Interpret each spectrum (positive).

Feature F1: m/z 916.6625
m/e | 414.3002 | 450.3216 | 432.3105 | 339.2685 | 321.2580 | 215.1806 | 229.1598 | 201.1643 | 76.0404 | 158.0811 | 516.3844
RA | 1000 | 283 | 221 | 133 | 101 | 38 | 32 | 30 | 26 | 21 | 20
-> Composition C52H90N3O10+; not identified further. This ion alone may not settle the call. It comes off at 6.2 min.
Assigned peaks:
450.3216: C26H44NO5+
432.3105: C26H42NO4+
414.3002: C26H40NO3+
339.2685: C24H35O+
321.2580: C24H33+

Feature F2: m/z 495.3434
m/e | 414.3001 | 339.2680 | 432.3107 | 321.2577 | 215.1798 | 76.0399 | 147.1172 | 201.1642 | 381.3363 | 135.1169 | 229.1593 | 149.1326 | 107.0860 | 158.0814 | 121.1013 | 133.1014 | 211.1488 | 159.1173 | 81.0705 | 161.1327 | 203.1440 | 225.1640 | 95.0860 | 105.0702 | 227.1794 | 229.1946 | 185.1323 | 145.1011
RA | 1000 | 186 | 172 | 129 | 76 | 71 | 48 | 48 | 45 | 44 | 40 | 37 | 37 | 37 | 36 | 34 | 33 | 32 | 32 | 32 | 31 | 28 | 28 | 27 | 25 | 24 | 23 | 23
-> Ion C27H47N2O6+, likely [M+NH4]+ of C27H43NO6; structure open. Likely class: Steroids and steroid derivatives. It comes off at 6.2 min.
Possible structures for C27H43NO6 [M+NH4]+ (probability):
0.09 CC(CCC(=O)NCC(=O)O)C1CCC2C3CCC4CC(OC=O)CCC4(C)C3CC(O)C12C (in silico)
0.04 CC(CCC(=O)NCC(=O)O)C1CCC2C3CCC4CC(O)CCC4(C)C3CC(OC=O)C12C (in silico)
0.87 something else
Assigned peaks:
432.3107: C26H42NO4+ (CH5NO2 lost)
414.3001: C26H40NO3+ (CH7NO3 lost)
381.3363: C24H45O3+ (C3H2N2O3 lost)
339.2680: C24H35O+ (C3H12N2O5 lost)
321.2577: C24H33+ (C3H14N2O6 lost)
229.1593: C16H21O+
215.1798: C16H23+
201.1642: C15H21+
147.1172: C11H15+
135.1169: C10H15+
76.0399: C2H6NO2+

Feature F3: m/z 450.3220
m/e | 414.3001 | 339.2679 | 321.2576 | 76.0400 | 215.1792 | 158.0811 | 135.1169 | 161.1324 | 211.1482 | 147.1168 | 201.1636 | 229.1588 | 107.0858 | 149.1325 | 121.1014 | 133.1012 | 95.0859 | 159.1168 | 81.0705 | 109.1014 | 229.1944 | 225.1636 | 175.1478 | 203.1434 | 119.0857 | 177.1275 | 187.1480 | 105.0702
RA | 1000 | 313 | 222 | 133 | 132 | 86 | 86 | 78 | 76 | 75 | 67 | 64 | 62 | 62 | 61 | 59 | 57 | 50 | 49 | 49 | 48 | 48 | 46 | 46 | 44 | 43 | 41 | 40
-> Composition C26H44NO5+; not identified further. It comes off at 6.3 min.
Assigned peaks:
414.3001: C26H40NO3+ (2 H2O lost)
339.2679: C24H35O+ (C2H9NO4 lost)
321.2576: C24H33+ (C2H11NO5 lost)
229.1944: C17H25+
229.1588: C16H21O+
225.1636: C17H21+
215.1792: C16H23+
211.1482: C16H19+
203.1434: C14H19O+
201.1636: C15H21+
187.1480: C14H19+
177.1275: C12H17O+
175.1478: C13H19+
161.1324: C12H17+
159.1168: C12H15+
158.0811: C7H12NO3+
149.1325: C11H17+
147.1168: C11H15+
135.1169: C10H15+
133.1012: C10H13+
121.1014: C9H13+
119.0857: C9H11+
109.1014: C8H13+
107.0858: C8H11+
105.0702: C8H9+
95.0859: C7H11+
81.0705: C6H9+
76.0400: C2H6NO2+

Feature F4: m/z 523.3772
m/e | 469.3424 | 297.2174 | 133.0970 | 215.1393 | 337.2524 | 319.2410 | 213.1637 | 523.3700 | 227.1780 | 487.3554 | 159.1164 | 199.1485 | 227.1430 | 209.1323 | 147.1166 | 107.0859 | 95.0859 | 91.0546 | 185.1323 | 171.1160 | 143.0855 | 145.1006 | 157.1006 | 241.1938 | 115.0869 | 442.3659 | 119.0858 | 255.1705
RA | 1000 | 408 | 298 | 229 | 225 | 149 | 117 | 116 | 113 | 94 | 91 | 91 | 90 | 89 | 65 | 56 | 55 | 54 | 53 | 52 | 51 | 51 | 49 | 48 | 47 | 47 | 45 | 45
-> Ion C29H51N2O6+, likely [M+H]+ of C29H50N2O6; structure open. Likely class: Steroids and steroid derivatives. It comes off at 6.3 min.
Assigned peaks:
523.3700: precursor
487.3554: C29H47N2O4+ (2 H2O lost)
469.3424: C29H45N2O3+ (3 H2O lost)
297.2174: C16H29N2O3+
255.1705: C13H23N2O3+
241.1938: C18H25+
227.1430: C16H19O+
215.1393: C10H19N2O3+
213.1637: C16H21+
209.1323: C16H17+
199.1485: C15H19+
185.1323: C14H17+
171.1160: C13H15+
159.1164: C12H15+
157.1006: C12H13+
147.1166: C11H15+
145.1006: C11H13+
143.0855: C11H11+
133.0970: C5H13N2O2+
119.0858: C9H11+
115.0869: C5H11N2O+
107.0859: C8H11+
95.0859: C7H11+
91.0546: C7H7+

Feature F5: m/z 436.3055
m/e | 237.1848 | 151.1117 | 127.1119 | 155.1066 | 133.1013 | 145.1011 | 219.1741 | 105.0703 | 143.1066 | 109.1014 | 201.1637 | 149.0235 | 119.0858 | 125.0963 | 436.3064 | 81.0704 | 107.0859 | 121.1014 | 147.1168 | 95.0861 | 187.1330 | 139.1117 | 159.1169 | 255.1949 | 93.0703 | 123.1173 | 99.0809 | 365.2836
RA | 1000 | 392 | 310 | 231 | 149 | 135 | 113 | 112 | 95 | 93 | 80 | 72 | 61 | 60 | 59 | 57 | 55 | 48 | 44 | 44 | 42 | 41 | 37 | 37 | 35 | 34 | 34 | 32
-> Composition C25H42NO5+; not identified further. It comes off at 6.4 min.
Assigned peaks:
436.3064: precursor
237.1848: C15H25O2+ (C10H17NO3 lost)
219.1741: C15H23O+
201.1637: C15H21+
187.1330: C10H19O3+
155.1066: C9H15O2+
151.1117: C10H15O+
149.0235: C8H5O3+
147.1168: C11H15+
145.1011: C11H13+
143.1066: C8H15O2+
139.1117: C9H15O+
133.1013: C10H13+
127.1119: C8H15O+
125.0963: C8H13O+
121.1014: C9H13+
119.0858: C9H11+
109.1014: C8H13+
107.0859: C8H11+
105.0703: C8H9+
95.0861: C7H11+
81.0704: C6H9+

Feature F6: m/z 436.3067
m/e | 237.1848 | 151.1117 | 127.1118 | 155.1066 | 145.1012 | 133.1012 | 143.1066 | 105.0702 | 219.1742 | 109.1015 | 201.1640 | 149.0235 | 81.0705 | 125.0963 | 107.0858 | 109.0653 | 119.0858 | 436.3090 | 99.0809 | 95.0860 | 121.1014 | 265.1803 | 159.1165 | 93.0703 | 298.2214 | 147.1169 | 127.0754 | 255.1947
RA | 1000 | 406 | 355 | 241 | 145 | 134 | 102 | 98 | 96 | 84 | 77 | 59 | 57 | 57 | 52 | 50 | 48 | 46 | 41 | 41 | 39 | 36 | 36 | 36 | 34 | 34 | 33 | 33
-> Composition C25H42NO5+; not identified further. It comes off at 6.5 min.
Assigned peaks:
436.3090: precursor
237.1848: C15H25O2+ (C10H17NO3 lost)
219.1742: C15H23O+
201.1640: C15H21+
155.1066: C9H15O2+
151.1117: C10H15O+
149.0235: C8H5O3+
145.1012: C11H13+
143.1066: C8H15O2+
133.1012: C10H13+
127.1118: C8H15O+
125.0963: C8H13O+
119.0858: C9H11+
109.1015: C8H13+
109.0653: C7H9O+
107.0858: C8H11+
105.0702: C8H9+
99.0809: C6H11O+
95.0860: C7H11+
81.0705: C6H9+

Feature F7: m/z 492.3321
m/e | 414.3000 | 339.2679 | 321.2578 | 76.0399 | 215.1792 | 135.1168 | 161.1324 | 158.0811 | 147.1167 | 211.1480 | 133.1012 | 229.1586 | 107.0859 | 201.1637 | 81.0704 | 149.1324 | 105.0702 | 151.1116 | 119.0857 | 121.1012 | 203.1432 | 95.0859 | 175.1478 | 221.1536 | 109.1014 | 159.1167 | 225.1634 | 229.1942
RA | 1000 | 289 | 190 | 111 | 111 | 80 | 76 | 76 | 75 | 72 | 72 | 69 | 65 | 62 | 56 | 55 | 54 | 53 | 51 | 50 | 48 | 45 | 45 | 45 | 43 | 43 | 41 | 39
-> Composition C28H46NO6+; not identified further. Likely class: Steroids and steroid derivatives. It comes off at 6.5 min.
Assigned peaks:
414.3000: C26H40NO3+ (C2H6O3 lost)
339.2679: C24H35O+ (C4H11NO5 lost)
229.1586: C16H21O+
225.1634: C17H21+
221.1536: C14H21O2+
215.1792: C16H23+
211.1480: C16H19+
203.1432: C14H19O+
201.1637: C15H21+
175.1478: C13H19+
161.1324: C12H17+
159.1167: C12H15+
158.0811: C7H12NO3+
151.1116: C10H15O+
149.1324: C11H17+
147.1167: C11H15+
135.1168: C10H15+
133.1012: C10H13+
121.1012: C9H13+
119.0857: C9H11+
109.1014: C8H13+
107.0859: C8H11+
105.0702: C8H9+
95.0859: C7H11+
81.0704: C6H9+
76.0399: C2H6NO2+

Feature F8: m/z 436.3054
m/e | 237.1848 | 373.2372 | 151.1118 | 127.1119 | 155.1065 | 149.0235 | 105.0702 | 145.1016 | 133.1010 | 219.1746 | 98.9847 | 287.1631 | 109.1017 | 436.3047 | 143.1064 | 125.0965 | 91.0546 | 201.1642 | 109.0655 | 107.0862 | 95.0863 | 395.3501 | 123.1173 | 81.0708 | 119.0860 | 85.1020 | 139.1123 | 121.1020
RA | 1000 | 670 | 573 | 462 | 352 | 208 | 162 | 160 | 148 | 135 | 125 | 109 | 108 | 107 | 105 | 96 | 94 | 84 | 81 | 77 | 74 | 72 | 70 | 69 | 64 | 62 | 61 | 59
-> Composition C25H42NO5+; not identified further. It comes off at 6.6 min.
Assigned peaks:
436.3047: precursor
373.2372: C23H33O4+ (C2H9NO lost)
237.1848: C15H25O2+ (C10H17NO3 lost)
219.1746: C15H23O+
201.1642: C15H21+
155.1065: C9H15O2+
151.1118: C10H15O+
149.0235: C8H5O3+
145.1016: C11H13+
143.1064: C8H15O2+
139.1123: C9H15O+
133.1010: C10H13+
127.1119: C8H15O+
125.0965: C8H13O+
123.1173: C9H15+
121.1020: C9H13+
119.0860: C9H11+
109.1017: C8H13+
109.0655: C7H9O+
107.0862: C8H11+
105.0702: C8H9+
95.0863: C7H11+
91.0546: C7H7+
85.1020: C6H13+
81.0708: C6H9+

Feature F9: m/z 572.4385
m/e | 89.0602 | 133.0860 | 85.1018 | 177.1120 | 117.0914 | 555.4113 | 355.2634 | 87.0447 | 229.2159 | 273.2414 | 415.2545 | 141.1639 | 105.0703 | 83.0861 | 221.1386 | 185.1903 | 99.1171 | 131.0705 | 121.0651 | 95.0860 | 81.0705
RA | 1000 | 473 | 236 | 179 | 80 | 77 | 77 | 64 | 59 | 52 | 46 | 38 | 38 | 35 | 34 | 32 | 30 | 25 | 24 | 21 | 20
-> Level 3: related to the [M+NH4]+ ion of Polidocanol, CCCCCCCCCCCCOCCOCCOCCOCCOCCOCCOCCOCCOCCO, with -C2H4 (-28.0313 Da). Likely C28H58O10, observed as [M+NH4]+. Probably C2H4 fewer (chain two carbons shorter); the site is not known. Treat the relationship as a lead only. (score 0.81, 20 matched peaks). It comes off at 6.6 min.
Assigned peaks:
555.4113: C28H59O10+ (NH3 lost)
415.2545: C18H39O10+ (C10H23N lost)
273.2414: C16H33O3+
229.2159: C14H29O2+
221.1386: C10H21O5+
185.1903: C12H25O+
177.1120: C8H17O4+
141.1639: C10H21+
133.0860: C6H13O3+
131.0705: C6H11O3+
117.0914: C6H13O2+
99.1171: C7H15+
89.0602: C4H9O2+
87.0447: C4H7O2+
85.1018: C6H13+
83.0861: C6H11+

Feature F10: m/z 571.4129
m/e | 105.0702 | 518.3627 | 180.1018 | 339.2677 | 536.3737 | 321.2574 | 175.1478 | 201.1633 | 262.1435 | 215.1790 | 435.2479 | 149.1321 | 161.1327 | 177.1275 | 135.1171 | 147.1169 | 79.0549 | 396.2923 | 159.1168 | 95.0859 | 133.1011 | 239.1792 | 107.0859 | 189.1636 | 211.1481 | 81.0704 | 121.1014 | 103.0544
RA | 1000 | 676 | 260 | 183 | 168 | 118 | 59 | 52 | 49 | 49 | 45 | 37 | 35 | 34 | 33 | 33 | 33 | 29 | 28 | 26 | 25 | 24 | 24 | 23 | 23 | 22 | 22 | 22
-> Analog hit: Chenodeoxycholyl 1-Aminopropan-2-ol | CC(O)CNC(=O)CCC(C)C1CCC2C3C(O)CC4CC(O)CCC4(C)C3CCC12C | [M+NH4]+ | delta +104.0262 | +C7H4O. That gives C34H51NO5 ([M+NH4]+). Treat the relationship as a lead only. It comes off at 6.7 min.
Assigned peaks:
536.3737: C34H50NO4+ (H2O + NH3 lost)
518.3627: C34H48NO3+ (2 H2O + NH3 lost)
339.2677: C24H35O+
321.2574: C24H33+
262.1435: C15H20NO3+
239.1792: C18H23+
215.1790: C16H23+
211.1481: C16H19+
201.1633: C15H21+
189.1636: C14H21+
180.1018: C10H14NO2+
177.1275: C12H17O+
175.1478: C13H19+
161.1327: C12H17+
159.1168: C12H15+
149.1321: C11H17+
147.1169: C11H15+
135.1171: C10H15+
133.1011: C10H13+
121.1014: C9H13+
107.0859: C8H11+
105.0702: C8H9+
95.0859: C7H11+

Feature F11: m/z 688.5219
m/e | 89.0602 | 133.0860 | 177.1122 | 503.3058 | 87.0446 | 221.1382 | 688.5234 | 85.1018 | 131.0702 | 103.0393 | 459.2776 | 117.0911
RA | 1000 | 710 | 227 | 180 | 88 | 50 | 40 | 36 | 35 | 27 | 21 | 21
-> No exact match. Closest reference: Polidocanol, CCCCCCCCCCCCOCCOCCOCCOCCOCCOCCOCCOCCOCCO ([M+NH4]+ 600.4681), shifted by +88.0524 (+C4H8O2). So [M+NH4]+ of C34H70O12. The formula is firmer than the structure. It comes off at 6.7 min.
Assigned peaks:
688.5234: precursor
503.3058: C22H47O12+ (C12H27N lost)
221.1382: C10H21O5+
177.1122: C8H17O4+
133.0860: C6H13O3+
131.0702: C6H11O3+
117.0911: C6H13O2+
89.0602: C4H9O2+
87.0446: C4H7O2+
85.1018: C6H13+

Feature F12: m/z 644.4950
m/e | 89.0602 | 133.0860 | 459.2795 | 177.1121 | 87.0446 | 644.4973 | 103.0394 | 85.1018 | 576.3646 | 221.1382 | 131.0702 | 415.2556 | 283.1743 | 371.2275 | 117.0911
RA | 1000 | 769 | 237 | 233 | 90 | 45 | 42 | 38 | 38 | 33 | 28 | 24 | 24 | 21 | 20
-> Level 3: related to the [M+NH4]+ ion of Polidocanol, CCCCCCCCCCCCOCCOCCOCCOCCOCCOCCOCCOCCOCCO, with +C2H4O (+44.0262 Da). Likely C32H66O11, observed as [M+NH4]+. Treat the relationship as a lead only. It comes off at 6.8 min.
Assigned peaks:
644.4973: precursor
459.2795: C20H43O11+ (C12H27N lost)
415.2556: C18H39O10+
371.2275: C16H35O9+
283.1743: C12H27O7+
221.1382: C10H21O5+
177.1121: C8H17O4+
133.0860: C6H13O3+
131.0702: C6H11O3+
117.0911: C6H13O2+
89.0602: C4H9O2+
87.0446: C4H7O2+
85.1018: C6H13+

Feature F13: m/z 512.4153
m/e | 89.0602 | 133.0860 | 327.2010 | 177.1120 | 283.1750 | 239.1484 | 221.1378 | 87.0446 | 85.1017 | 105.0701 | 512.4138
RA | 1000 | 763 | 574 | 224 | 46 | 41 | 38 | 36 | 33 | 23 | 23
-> Ion C26H58NO8+, likely [M+NH4]+ of C26H54O8; structure open. Likely class: Organooxygen compounds. It comes off at 6.8 min.
Possible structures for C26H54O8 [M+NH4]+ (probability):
0.30 Dodecylheptaglycol, CCCCCCCCCCCCOCCOCCOCCOCCOCCOCCOCCO
0.05 CCCCCCCCCCC(C)OCCOCCOCCOCCOCCOCCOCCO (in silico)
0.65 something else
Assigned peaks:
512.4138: precursor
327.2010: C14H31O8+ (C12H27N lost)
283.1750: C12H27O7+
239.1484: C10H23O6+
177.1120: C8H17O4+
133.0860: C6H13O3+
89.0602: C4H9O2+

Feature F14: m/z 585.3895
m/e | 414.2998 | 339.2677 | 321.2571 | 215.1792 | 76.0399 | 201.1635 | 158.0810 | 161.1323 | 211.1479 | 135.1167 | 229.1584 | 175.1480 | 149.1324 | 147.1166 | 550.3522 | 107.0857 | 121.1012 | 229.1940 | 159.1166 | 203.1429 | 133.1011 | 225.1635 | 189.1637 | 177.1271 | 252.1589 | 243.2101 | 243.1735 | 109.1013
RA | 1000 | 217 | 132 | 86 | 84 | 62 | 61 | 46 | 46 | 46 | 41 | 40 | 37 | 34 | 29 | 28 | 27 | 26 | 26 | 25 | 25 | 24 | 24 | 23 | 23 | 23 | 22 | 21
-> Ion C34H53N2O6+, likely [M+NH4]+ of C34H49NO6; structure open. Likely class: Steroids and steroid derivatives. It comes off at 6.8 min.
Assigned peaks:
414.2998: C26H40NO3+ (C8H13NO3 lost)
339.2677: C24H35O+
321.2571: C24H33+
229.1584: C16H21O+
215.1792: C16H23+
211.1479: C16H19+
201.1635: C15H21+
175.1480: C13H19+
161.1323: C12H17+
158.0810: C7H12NO3+
135.1167: C10H15+
76.0399: C2H6NO2+

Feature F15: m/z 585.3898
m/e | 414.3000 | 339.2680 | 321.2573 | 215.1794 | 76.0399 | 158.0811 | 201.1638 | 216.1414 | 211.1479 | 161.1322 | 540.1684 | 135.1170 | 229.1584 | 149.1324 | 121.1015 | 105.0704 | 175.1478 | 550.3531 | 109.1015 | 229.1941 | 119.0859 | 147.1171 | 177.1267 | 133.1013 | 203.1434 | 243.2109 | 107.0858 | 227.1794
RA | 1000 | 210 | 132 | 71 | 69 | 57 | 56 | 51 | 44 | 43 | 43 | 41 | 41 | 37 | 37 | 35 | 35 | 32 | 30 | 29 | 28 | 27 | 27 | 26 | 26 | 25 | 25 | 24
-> Ion C34H53N2O6+, likely [M+NH4]+ of C34H49NO6; structure open. Likely class: Steroids and steroid derivatives. It comes off at 6.9 min.
Assigned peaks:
414.3000: C26H40NO3+ (C8H13NO3 lost)
339.2680: C24H35O+
321.2573: C24H33+
229.1584: C16H21O+
215.1794: C16H23+
211.1479: C16H19+
201.1638: C15H21+
161.1322: C12H17+
158.0811: C7H12NO3+
135.1170: C10H15+
76.0399: C2H6NO2+

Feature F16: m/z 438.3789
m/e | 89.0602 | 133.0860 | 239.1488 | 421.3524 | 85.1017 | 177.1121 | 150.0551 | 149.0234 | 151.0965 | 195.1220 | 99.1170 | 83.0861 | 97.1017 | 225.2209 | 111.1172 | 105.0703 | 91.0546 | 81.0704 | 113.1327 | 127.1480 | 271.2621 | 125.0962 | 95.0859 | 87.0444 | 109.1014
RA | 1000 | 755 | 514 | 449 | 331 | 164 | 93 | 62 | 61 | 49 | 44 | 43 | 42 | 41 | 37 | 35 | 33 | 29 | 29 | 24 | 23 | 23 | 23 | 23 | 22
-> Ion C23H52NO6+, likely [M+NH4]+ of C23H48O6; structure open. Likely class: Organooxygen compounds. It comes off at 7.0 min.
Possible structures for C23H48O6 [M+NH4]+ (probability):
0.30 2-[2-[2-[2-(2-tridecoxyethoxy)ethoxy]ethoxy]ethoxy]ethanol, CCCCCCCCCCCCCOCCOCCOCCOCCOCCO
0.70 something else
Assigned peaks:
421.3524: C23H49O6+ (NH3 lost)
239.1488: C10H23O6+ (C13H29N lost)
225.2209: C15H29O+
195.1220: C8H19O5+
151.0965: C6H15O4+
99.1170: C7H15+
97.1017: C7H13+
85.1017: C6H13+
83.0861: C6H11+

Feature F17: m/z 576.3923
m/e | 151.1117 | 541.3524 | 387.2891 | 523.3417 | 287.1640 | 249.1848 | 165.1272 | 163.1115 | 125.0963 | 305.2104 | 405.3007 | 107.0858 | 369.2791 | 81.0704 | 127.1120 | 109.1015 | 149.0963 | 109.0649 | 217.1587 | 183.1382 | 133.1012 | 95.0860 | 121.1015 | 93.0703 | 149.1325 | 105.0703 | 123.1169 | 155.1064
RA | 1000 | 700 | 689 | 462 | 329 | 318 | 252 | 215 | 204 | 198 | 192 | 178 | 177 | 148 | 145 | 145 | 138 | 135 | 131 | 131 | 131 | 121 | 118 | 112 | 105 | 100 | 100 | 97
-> Ion C33H54NO7+, likely [M+NH4]+ of C33H50O7; structure open. It comes off at 7.0 min.
Assigned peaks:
541.3524: C33H49O6+ (H2O + NH3 lost)
523.3417: C33H47O5+ (2 H2O + NH3 lost)
405.3007: C25H41O4+ (C8H13NO3 lost)
387.2891: C25H39O3+ (C8H15NO4 lost)
369.2791: C25H37O2+
305.2104: C19H29O3+
287.1640: C18H23O3+
249.1848: C16H25O2+
217.1587: C15H21O+
183.1382: C11H19O2+
165.1272: C11H17O+
163.1115: C11H15O+
155.1064: C9H15O2+
151.1117: C10H15O+
149.1325: C11H17+
149.0963: C10H13O+
133.1012: C10H13+
127.1120: C8H15O+
125.0963: C8H13O+
123.1169: C9H15+
121.1015: C9H13+
109.1015: C8H13+
109.0649: C7H9O+
107.0858: C8H11+
105.0703: C8H9+
95.0860: C7H11+
93.0703: C7H9+
81.0704: C6H9+

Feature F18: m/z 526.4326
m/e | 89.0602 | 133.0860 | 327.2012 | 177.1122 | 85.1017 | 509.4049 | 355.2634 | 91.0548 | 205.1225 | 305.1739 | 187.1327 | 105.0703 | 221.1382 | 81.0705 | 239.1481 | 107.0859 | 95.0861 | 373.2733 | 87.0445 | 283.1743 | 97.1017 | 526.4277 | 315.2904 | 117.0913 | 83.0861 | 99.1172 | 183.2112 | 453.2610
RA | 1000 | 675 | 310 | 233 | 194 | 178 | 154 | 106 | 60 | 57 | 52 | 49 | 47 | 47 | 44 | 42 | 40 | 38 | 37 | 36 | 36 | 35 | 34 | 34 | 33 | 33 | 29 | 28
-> Ion C27H60NO8+, likely [M+NH4]+ of C27H56O8; structure open. Likely class: Organooxygen compounds. It comes off at 7.0 min.
Possible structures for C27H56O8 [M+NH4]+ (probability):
0.19 CCCCCCCCCCCCCOCCOCCOCCOCCOCCOCCOCCO
0.10 CCCCCCCCCCCC(C)OCCOCCOCCOCCOCCOCCOCCO (in silico)
0.71 something else
Assigned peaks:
526.4277: precursor
509.4049: C27H57O8+ (NH3 lost)
327.2012: C14H31O8+ (C13H29N lost)
239.1481: C10H23O6+
205.1225: C13H17O2+
187.1327: C10H19O3+
107.0859: C8H11+
105.0703: C8H9+
95.0861: C7H11+
91.0548: C7H7+
85.1017: C6H13+
81.0705: C6H9+

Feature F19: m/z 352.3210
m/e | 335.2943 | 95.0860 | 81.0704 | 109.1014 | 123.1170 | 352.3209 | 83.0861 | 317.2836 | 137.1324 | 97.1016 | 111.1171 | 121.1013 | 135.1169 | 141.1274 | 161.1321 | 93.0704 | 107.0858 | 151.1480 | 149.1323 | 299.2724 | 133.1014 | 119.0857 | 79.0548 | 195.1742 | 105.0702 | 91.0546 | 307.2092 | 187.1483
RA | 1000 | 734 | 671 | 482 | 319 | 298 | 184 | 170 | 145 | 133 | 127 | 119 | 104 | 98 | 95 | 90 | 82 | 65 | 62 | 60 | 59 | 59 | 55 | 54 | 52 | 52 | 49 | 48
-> Composition C22H42NO2+; not identified further. It comes off at 7.0 min.
Assigned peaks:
352.3209: precursor
335.2943: C22H39O2+ (NH3 lost)
317.2836: C22H37O+ (H2O + NH3 lost)
299.2724: C22H35+ (2 H2O + NH3 lost)
195.1742: C13H23O+ (C9H19NO lost)
187.1483: C14H19+ (C8H23NO2 lost)
161.1321: C12H17+ (C10H25NO2 lost)
151.1480: C11H19+
149.1323: C11H17+
141.1274: C9H17O+
137.1324: C10H17+
135.1169: C10H15+
133.1014: C10H13+
123.1170: C9H15+
121.1013: C9H13+
119.0857: C9H11+
111.1171: C8H15+
109.1014: C8H13+
107.0858: C8H11+
105.0702: C8H9+
97.1016: C7H13+
95.0860: C7H11+
93.0704: C7H9+
91.0546: C7H7+
83.0861: C6H11+
81.0704: C6H9+
79.0548: C6H7+

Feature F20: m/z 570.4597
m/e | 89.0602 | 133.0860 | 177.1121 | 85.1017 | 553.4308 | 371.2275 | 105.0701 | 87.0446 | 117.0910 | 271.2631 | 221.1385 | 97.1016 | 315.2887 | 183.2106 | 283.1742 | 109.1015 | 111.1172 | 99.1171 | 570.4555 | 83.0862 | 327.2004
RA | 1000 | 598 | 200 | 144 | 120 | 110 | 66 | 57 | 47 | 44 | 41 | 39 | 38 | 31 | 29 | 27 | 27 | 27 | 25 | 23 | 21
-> Level 3: related to the [M+NH4]+ ion of Polidocanol, CCCCCCCCCCCCOCCOCCOCCOCCOCCOCCOCCOCCOCCO, with -CH2O (-30.0106 Da). Ion C29H64NO9+, neutral C29H60O9. The link is tentative. It comes off at 7.1 min.
Assigned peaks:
570.4555: precursor
553.4308: C29H61O9+ (NH3 lost)
371.2275: C16H35O9+ (C13H29N lost)
327.2004: C14H31O8+
283.1742: C12H27O7+
271.2631: C17H35O2+
221.1385: C10H21O5+
183.2106: C13H27+
177.1121: C8H17O4+
133.0860: C6H13O3+
117.0910: C6H13O2+
111.1172: C8H15+
99.1171: C7H15+
97.1016: C7H13+
89.0602: C4H9O2+
87.0446: C4H7O2+
85.1017: C6H13+
83.0862: C6H11+

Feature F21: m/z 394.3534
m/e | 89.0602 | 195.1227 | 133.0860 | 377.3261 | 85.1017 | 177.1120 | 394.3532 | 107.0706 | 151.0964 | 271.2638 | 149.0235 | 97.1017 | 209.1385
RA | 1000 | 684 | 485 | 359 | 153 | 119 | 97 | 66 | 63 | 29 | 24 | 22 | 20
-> Ion C21H48NO5+, likely [M+NH4]+ of C21H44O5; structure open. Likely class: Organooxygen compounds. It comes off at 7.1 min.
Possible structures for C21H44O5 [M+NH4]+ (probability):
0.13 2-[2-[2-(2-tridecoxyethoxy)ethoxy]ethoxy]ethanol, CCCCCCCCCCCCCOCCOCCOCCOCCO
0.06 2-[2-[2-(2-tridecan-7-yloxyethoxy)ethoxy]ethoxy]ethanol, CCCCCCC(CCCCCC)OCCOCCOCCOCCO
0.04 CCCCCCCCCCCC(C)OCCOCCOCCOCCO (in silico)
0.77 something else
Assigned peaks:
394.3532: precursor
377.3261: C21H45O5+ (NH3 lost)
195.1227: C8H19O5+ (C13H29N lost)
151.0964: C6H15O4+
107.0706: C4H11O3+
85.1017: C6H13+

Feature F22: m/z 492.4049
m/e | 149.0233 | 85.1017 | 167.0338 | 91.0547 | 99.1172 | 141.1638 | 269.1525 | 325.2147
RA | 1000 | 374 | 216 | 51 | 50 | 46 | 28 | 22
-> Ion C30H54NO4+, likely [M+NH4]+ of C30H50O4; structure open. It comes off at 7.2 min.
Possible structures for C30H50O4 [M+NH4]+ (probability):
0.04 Diundecyl phthalate, CCCCCCCCCCCOC(=O)c1ccccc1C(=O)OCCCCCCCCCCC
0.03 bis(9-methyldecyl) benzene-1,4-dicarboxylate, CC(C)CCCCCCCCOC(=O)c1ccc(C(=O)OCCCCCCCCC(C)C)cc1
0.03 CCCCCCCCCCCCOC(=O)c1ccc(C(=O)OCCCCCCCCCC)cc1 (in silico)
0.90 something else
Assigned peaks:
167.0338: C8H7O4+
149.0233: C8H5O3+
141.1638: C10H21+
99.1172: C7H15+
91.0547: C7H7+
85.1017: C6H13+

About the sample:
Organisms in the study include: Streptomyces, Micromonospora, Actinomadura, Verrucosispora
Mass spectrometer: Q Exactive
Study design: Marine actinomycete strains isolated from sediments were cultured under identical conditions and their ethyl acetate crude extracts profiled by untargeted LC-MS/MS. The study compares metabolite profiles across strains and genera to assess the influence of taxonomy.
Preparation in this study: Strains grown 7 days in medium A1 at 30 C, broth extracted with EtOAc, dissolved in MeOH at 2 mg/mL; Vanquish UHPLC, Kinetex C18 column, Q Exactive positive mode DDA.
Method: Q Exactive, C18, positive mode
Medium: medium A1
Extract: ethyl acetate
Material: bacterial culture crude extract
Strain: PTE-030
Time: 7 days
Dataset: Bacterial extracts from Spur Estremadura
